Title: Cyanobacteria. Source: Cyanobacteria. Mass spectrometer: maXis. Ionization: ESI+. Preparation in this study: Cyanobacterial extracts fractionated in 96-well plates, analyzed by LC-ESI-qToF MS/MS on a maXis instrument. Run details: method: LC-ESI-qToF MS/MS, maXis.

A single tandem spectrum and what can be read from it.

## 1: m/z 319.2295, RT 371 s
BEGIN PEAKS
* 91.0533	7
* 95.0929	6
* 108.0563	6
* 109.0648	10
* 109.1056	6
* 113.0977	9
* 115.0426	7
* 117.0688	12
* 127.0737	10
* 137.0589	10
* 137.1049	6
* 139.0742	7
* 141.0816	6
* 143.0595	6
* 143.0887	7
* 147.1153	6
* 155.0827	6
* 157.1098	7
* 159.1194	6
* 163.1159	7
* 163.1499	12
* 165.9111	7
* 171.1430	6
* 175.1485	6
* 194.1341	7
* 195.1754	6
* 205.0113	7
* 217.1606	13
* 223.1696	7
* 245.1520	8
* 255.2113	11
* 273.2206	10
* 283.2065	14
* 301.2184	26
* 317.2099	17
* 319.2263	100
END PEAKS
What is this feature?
The ion is C20H31O3+.
Peak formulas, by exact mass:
91.0533: C7H7+
109.0648: C7H9O+
113.0977: C7H13O+
117.0688: C9H9+
127.0737: C7H11O2+ (loss of C13H20O)
137.0589: C8H9O2+ (loss of C12H22O)
139.0742: C8H11O2+ (loss of C12H20O)
147.1153: C11H15+ (loss of C9H16O3)
163.1499: C12H19+ (loss of C8H12O3)
175.1485: C13H19+ (loss of C7H12O3)
195.1754: C13H23O+ (loss of C7H8O2)
217.1606: C15H21O+ (loss of C5H10O2)
223.1696: C14H23O2+ (loss of C6H8O)
245.1520: C16H21O2+ (loss of C4H10O)
255.2113: C19H27+ (loss of CH2O2 + H2O)
273.2206: C19H29O+ (loss of CH2O2)
283.2065: C20H27O+ (loss of 2 H2O)
301.2184: C20H29O2+ (loss of H2O)
319.2263: precursor
